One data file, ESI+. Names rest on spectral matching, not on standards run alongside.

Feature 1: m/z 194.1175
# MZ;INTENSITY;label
194.1177;9999;precursor
177.0549;629;
170.9734;283;
153.0547;606;
149.0961;207;C10H13O+ (loss of CH3NO)
149.0600;283;C9H9O2+ (loss of C2H7N)
147.1170;204;
145.0288;288;
135.1170;372;C10H15+ (loss of CHNO2)
135.0804;219;C9H11O+ (loss of C2H5NO)
135.0441;4885;C8H7O2+ (loss of C3H9N)
133.1015;222;C10H13+ (loss of CH3NO2)
133.0650;345;C9H9O+ (loss of C2H7NO)
119.0491;344;C8H7O+ (loss of C3H9NO)
111.9684;249;
109.9587;341;
107.0856;230;C8H11+ (loss of C3H5NO2)
107.0493;285;C7H7O+ (loss of C4H9NO)
105.0700;213;C8H9+ (loss of C3H7NO2)
105.0337;1566;C7H5O+ (loss of C4H11NO)
93.0701;288;C7H9+ (loss of C4H7NO2)
91.0544;804;C7H7+ (loss of C4H9NO2)
89.0600;354;
76.0396;343;C2H6NO2+ (loss of C9H10)
58.0657;1368;C3H8N+ (loss of C8H8O2)
Annotation?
The ion is C11H16NO2+. Retention 2.9 min.

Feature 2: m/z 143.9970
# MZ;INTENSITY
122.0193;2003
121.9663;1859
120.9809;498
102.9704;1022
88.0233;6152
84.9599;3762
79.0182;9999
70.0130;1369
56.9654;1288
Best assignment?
Unknown. Retention 2.9 min.

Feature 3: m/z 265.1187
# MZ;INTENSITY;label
198.0511;445;
151.0755;450;
147.0766;1191;C5H11N2O3+ (piece *NC(CCC(N)=O)C(=O)O)
136.0759;1352;C8H10NO+ (piece *NC(=O)Cc1ccccc1)
130.0501;9999;C5H8NO3+ (piece *C(CCC(N)=O)C(=O)O)
129.0661;1194;C5H9N2O2+ (loss of C8H8O2)
91.0544;1621;C7H7+ benzyl/tropylium
84.0446;2020;C4H6NO+ (loss of C9H11NO3)
83.0606;444;C4H7N2+ (loss of C9H10O4)
Which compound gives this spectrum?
[M+H]+, C13H16N2O4, O=C(Cc1ccccc1)NC(CCC(N)=O)C(=O)O, Phenylacetylglutamine [level 2]. Retention 3.0 min.

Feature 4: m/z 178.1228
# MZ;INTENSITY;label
178.1229;9999;precursor
119.0493;4921;C8H7O+ (loss of C3H9N)
114.0915;435;C6H12NO+ (loss of C5H4)
91.0543;1200;C7H7+ (loss of C4H9NO)
58.0657;2160;C3H8N+ (loss of C8H8O)
Which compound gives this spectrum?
The ion is C11H16NO+. Retention 3.0 min.
Chance of each structure for C11H16NO [M]+: 31% (3-formylphenyl)methyl-trimethylazanium, C[N+](C)(C)Cc1cccc(C=O)c1; 27% (2-formylphenyl)methyl-trimethylazanium, C[N+](C)(C)Cc1ccccc1C=O; 16% trimethyl(phenacyl)azanium, C[N+](C)(C)CC(=O)c1ccccc1; 4% (4-formylphenyl)methyl-trimethylazanium, C[N+](C)(C)Cc1ccc(C=O)cc1; 22% something else

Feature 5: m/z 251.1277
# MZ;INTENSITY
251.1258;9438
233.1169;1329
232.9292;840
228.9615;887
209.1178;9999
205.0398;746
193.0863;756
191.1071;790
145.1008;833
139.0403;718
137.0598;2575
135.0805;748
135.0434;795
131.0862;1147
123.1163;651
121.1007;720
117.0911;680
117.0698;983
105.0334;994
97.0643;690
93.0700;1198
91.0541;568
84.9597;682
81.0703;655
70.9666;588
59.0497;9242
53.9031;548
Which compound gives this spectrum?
Unassigned. Retention 3.0 min.

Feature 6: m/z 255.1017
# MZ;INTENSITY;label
255.1017;1457;precursor
250.9391;427;
232.9282;535;
210.1000;665;
209.0965;9999;C15H13O+ (loss of CH2O2)
194.0728;593;
177.0548;997;C10H9O3+ (piece *C(=O)c1cccc(C(C)C(=O)O)c1)
105.0337;6337;C7H5O+ benzoyl
What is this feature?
[M+H]+, C16H14O3, CC(C(=O)O)c1cccc(C(=O)c2ccccc2)c1, Ketoprofen [level 2]. Retention 3.0 min.

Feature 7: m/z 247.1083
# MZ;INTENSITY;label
136.0759;2900;C8H10NO+ (piece *NC(=O)Cc1ccccc1)
130.0502;778;
129.0660;8168;C5H9N2O2+ (piece *NC1CCC(=O)NC1=O)
124.0872;1433;
102.0552;465;
91.0544;9999;C7H7+ benzyl/tropylium
84.0447;4314;C4H6NO+ (loss of C9H9NO2)
Best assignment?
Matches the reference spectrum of Antineoplaston A10. Formula C13H14N2O3, ion [M+H]+, structure c1ccccc1CC(=O)NC1CCC(=O)NC1=O. A positional isomer or stereoisomer could give the same spectrum. Retention 3.0 min.

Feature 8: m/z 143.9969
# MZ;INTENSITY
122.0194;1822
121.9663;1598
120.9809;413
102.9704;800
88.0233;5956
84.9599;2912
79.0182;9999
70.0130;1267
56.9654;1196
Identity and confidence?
No annotation. Retention 3.1 min.

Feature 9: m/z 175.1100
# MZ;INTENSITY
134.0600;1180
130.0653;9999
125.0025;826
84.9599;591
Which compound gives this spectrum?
Unknown. Retention 3.1 min.

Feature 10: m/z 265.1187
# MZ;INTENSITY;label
147.0766;1113;C5H11N2O3+ (piece *NC(CCC(N)=O)C(=O)O)
136.0759;1289;C8H10NO+ (piece *NC(=O)Cc1ccccc1)
130.0501;9999;C5H8NO3+ (piece *C(CCC(N)=O)C(=O)O)
129.0660;1160;C5H9N2O2+ (loss of C8H8O2)
91.0544;1658;C7H7+ benzyl/tropylium
84.0446;1914;C4H6NO+ (loss of C9H11NO3)
Annotation?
Putatively Phenylacetylglutamine (C13H16N2O4, [M+H]+): NC(=O)CCC(NC(=O)Cc1ccccc1)C(=O)O. Retention 3.1 min.

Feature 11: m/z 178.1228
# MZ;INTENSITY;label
178.1228;9999;precursor
119.0493;5288;C8H7O+ (loss of C3H9N)
114.0915;494;C6H12NO+ (loss of C5H4)
91.0543;1396;C7H7+ (loss of C4H9NO)
59.0735;214;
58.0657;2281;C3H8N+ (loss of C8H8O)
What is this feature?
The ion is C11H16NO+. Class: Benzene and substituted derivatives. Retention 3.2 min.

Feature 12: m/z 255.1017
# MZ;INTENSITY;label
255.1013;1339;precursor
232.9286;735;
210.0998;746;
209.0965;9999;C15H13O+ (loss of CH2O2)
194.0730;541;
177.0549;1137;C10H9O3+ (piece *C(=O)c1cccc(C(C)C(=O)O)c1)
105.0337;6586;C7H5O+ benzoyl
Which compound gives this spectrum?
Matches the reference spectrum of Ketoprofen. Formula C16H14O3, ion [M+H]+, structure CC(C(=O)O)c1cccc(C(=O)c2ccccc2)c1. Retention 3.2 min.

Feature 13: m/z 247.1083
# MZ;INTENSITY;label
136.0760;2697;C8H10NO+ (piece *NC(=O)Cc1ccccc1)
130.0501;485;
129.0660;7787;C5H9N2O2+ (piece *NC1CCC(=O)NC1=O)
124.0872;1925;
102.0552;455;
91.0544;9999;C7H7+ benzyl/tropylium
84.0447;4265;C4H6NO+ (loss of C9H9NO2)
What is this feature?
[M+H]+ of Antineoplaston A10 (C13H14N2O3); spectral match. O=C1CCC(NC(=O)Cc2ccccc2)C(=O)N1 Isomers are not excluded. Retention 3.2 min.

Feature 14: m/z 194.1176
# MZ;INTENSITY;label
194.1179;9999;precursor
177.0545;569;
170.9734;222;
162.0554;213;
153.0553;467;
149.0599;379;C9H9O2+ (loss of C2H7N)
147.1169;215;
145.0287;264;
135.1168;250;C10H15+ (loss of CHNO2)
135.0807;215;C9H11O+ (loss of C2H5NO)
135.0443;5209;C8H7O2+ (loss of C3H9N)
133.1013;406;C10H13+ (loss of CH3NO2)
133.0651;358;C9H9O+ (loss of C2H7NO)
131.0856;268;C10H11+ (loss of CH5NO2)
119.0492;215;C8H7O+ (loss of C3H9NO)
111.9686;343;
109.9592;410;
107.0493;345;C7H7O+ (loss of C4H9NO)
105.0701;306;C8H9+ (loss of C3H7NO2)
105.0337;1506;C7H5O+ (loss of C4H11NO)
93.0700;320;C7H9+ (loss of C4H7NO2)
91.0545;751;C7H7+ (loss of C4H9NO2)
89.0599;338;
76.0396;271;C2H6NO2+ (loss of C9H10)
58.0657;1546;C3H8N+ (loss of C8H8O2)
Identity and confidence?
The ion is C11H16NO2+. Retention 3.2 min.

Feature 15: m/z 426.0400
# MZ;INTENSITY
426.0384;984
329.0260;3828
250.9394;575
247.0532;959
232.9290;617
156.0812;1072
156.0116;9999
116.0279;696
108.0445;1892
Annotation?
Unassigned. Retention 3.2 min.

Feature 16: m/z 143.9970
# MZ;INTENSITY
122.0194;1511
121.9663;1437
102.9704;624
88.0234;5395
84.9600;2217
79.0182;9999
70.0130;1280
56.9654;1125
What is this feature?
Unassigned. Retention 3.3 min.

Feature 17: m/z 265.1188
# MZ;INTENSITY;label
151.0755;423;
147.0767;945;C5H11N2O3+ (piece *NC(CCC(N)=O)C(=O)O)
136.0760;1305;C8H10NO+ (piece *NC(=O)Cc1ccccc1)
130.0501;9999;C5H8NO3+ (piece *C(CCC(N)=O)C(=O)O)
129.0661;1202;C5H9N2O2+ (loss of C8H8O2)
91.0544;1616;C7H7+ benzyl/tropylium
84.0446;2113;C4H6NO+ (loss of C9H11NO3)
83.0607;499;C4H7N2+ (loss of C9H10O4)
Identity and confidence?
Level 2: Phenylacetylglutamine | C13H16N2O4 | [M+H]+ | NC(=O)CCC(NC(=O)Cc1ccccc1)C(=O)O A positional isomer or stereoisomer could give the same spectrum. Retention 3.3 min.

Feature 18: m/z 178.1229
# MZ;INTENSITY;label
178.1230;9999;precursor
119.0494;5024;C8H7O+ (loss of C3H9N)
114.0916;464;C6H12NO+ (loss of C5H4)
91.0544;1465;C7H7+ (loss of C4H9NO)
58.0657;2184;C3H8N+ (loss of C8H8O)
Which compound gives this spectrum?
The ion is C11H16NO+. Retention 3.3 min.
Chance of each structure for C11H16NO [M]+: 31% (3-formylphenyl)methyl-trimethylazanium, C[N+](C)(C)Cc1cccc(C=O)c1; 27% (2-formylphenyl)methyl-trimethylazanium, C[N+](C)(C)Cc1ccccc1C=O; 16% trimethyl(phenacyl)azanium, C[N+](C)(C)CC(=O)c1ccccc1; 4% (4-formylphenyl)methyl-trimethylazanium, C[N+](C)(C)Cc1ccc(C=O)cc1; 22% something else

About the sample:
Acquired on: Q Exactive
Run type: blank
Method: C18 positive ESI, Q Exactive
Dataset: Amerindians UrbanizationGradient
